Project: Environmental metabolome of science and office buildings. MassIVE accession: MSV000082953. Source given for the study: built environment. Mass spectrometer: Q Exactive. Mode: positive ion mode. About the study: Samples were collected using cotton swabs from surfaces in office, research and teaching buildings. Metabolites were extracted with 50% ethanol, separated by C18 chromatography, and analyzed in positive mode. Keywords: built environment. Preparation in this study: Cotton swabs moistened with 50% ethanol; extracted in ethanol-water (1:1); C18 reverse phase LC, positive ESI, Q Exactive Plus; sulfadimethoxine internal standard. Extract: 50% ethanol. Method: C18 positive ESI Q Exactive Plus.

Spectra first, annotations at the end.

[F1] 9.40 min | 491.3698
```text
57.0702 3
85.1011 2
95.0854 2
123.0805 2
217.1199 2
235.1301 100 C12H20NaO3+
236.1333 3
435.2236 2
473.3571 3
491.3727 63 precursor
```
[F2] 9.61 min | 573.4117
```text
317.1719 100 C17H26NaO4+
318.1749 10
573.4131 29 precursor
```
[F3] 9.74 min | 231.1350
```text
57.0701 9 C4H9+
58.0653 59 C3H8N+
62.0603 10
69.0700 17 C5H9+
81.0699 17 C6H9+
83.0853 26 C6H11+
95.0856 9 C7H11+
97.1008 9 C7H13+
107.0603 7 C6H7N2+
107.0857 8
110.1044 7
123.9724 9
124.0870 40 C6H10N3+
138.9595 8
146.9883 8
148.0867 100 C8H10N3+ loss of C3H5N3
149.0709 25
149.0821 42 C7H9N4+ loss of C4H6N2
149.1325 18
166.1588 18
167.9621 20
174.1278 34
189.1131 53 C10H13N4+ loss of CH2N2
190.0960 21 C8H10N6+•
190.1089 27 C9H12N5+ loss of C2H3N
190.9779 33
212.1642 75
213.1677 19
```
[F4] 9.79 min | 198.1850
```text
69.0700 7 C5H9+
70.0652 4 C4H8N+
74.0964 38 C4H12N+
81.0698 6 C6H9+
83.0854 15 C6H11+
85.0759 5
91.0541 100 C7H7+
92.0576 5
93.0698 4 C7H9+
95.0856 7 C7H11+
97.0649 5 C6H9O+
97.1011 7 C7H13+
100.0756 17 C5H10NO+ loss of C7H14
102.0913 5 C5H12NO+ loss of C7H12
106.0652 4
107.0854 4 C8H11+ loss of C4H13NO
110.0711 5
115.9640 24
121.1011 4 C9H13+ loss of C3H11NO
133.9744 11
135.1162 6 C10H15+ loss of C2H9NO
153.1131 7
156.9904 16
158.1538 73 C9H20NO+ loss of C3H4
163.1479 9 C12H19+ loss of H2O + NH3
181.1009 9
181.1584 6 C12H21O+ loss of NH3
198.1852 23 precursor
```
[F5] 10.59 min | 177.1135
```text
56.0133 19
56.0497 4
68.0495 4
69.0448 3
70.0651 3
83.0602 4 C4H7N2+ loss of C5H6N2
95.0603 15 C5H7N2+ loss of C4H6N2
96.0555 9 C4H6N3+ loss of C5H7N
97.0396 22
97.0759 8 C5H9N2+ loss of C4H4N2
109.0759 3
110.0712 11 C5H8N3+ loss of C4H5N
111.0915 5 C6H11N2+ loss of C3H2N2
112.0869 5 C5H10N3+ loss of C4H3N
119.0489 3
120.0555 5 C6H6N3+ loss of C3H7N
121.0758 4 C7H9N2+ loss of C2H4N2
122.0711 5 C6H8N3+ loss of C3H5N
136.0867 13 C7H10N3+ loss of C2H3N
137.0820 100 C6H9N4+ loss of C3H4
137.1069 4
138.0661 10
138.0860 4
138.1022 16 C7H12N3+ loss of C2HN
139.0977 4
147.0438 5
161.0816 6 C8H9N4+ loss of CH4
162.1022 8
```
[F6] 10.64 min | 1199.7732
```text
203.1429 2 C14H19O+
219.1740 26 C15H23O+ (*Cc1cc(C(C)(C)C)c(O)c(C(C)(C)C)c1)
220.1777 2
565.2313 1
921.5824 7 C56H82NaO9+
922.5916 2
1141.0920 1
1199.7722 100 precursor
```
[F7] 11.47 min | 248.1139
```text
124.0868 100 C6H10N3+
125.0903 10
137.0820 14 C6H9N4+
148.0867 4
161.0819 19 C8H9N4+ loss of C3H5NO2
165.0770 3
165.1133 4
179.0925 19 C8H11N4O+ loss of C3H3NO
189.1136 2
202.1085 2
206.1406 2
207.0872 4 C9H11N4O2+ loss of C2H3N
220.1187 8 C10H14N5O+ loss of CO
```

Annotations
F1 (491.3698): Likely formula C28H52O5 ([M+Na]+, ion C28H52NaO5+).
F2 (573.4117): Likely formula C33H58O6 ([M+Na]+, ion C33H58NaO6+). (p = 0.91)
F3 (231.1350): Ion formula C11H15N6+; adduct and structure open. This ion alone may not settle the call. (p = 0.94)
F4 (198.1850): Ion formula C12H24NO+; adduct and structure open.
F5 (177.1135): Ion formula C9H13N4+; adduct and structure open. Possibly formed in the source. (p = 0.93)
F6 (1199.7732): Best structure, with high confidence: Antioxidant 1010, CC(C)(C)c1cc(CCC(=O)OCC(COC(=O)CCc2cc(C(C)(C)C)c(O)c(C(C)(C)C)c2)(COC(=O)CCc2cc(C(C)(C)C)c(O)c(C(C)(C)C)c2)COC(=O)CCc2cc(C(C)(C)C)c(O)c(C(C)(C)C)c2)cc(C(C)(C)C)c1O (C73H108O12, [M+Na]+).
Structure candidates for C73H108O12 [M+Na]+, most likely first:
Antioxidant 1010, CC(C)(C)c1cc(CCC(=O)OCC(COC(=O)CCc2cc(C(C)(C)C)c(O)c(C(C)(C)C)c2)(COC(=O)CCc2cc(C(C)(C)C)c(O)c(C(C)(C)C)c2)COC(=O)CCc2cc(C(C)(C)C)c(O)c(C(C)(C)C)c2)cc(C(C)(C)C)c1O 0.95
not listed 0.05
F7 (248.1139): Tentative composition C11H14N5O2+. (p = 0.61)
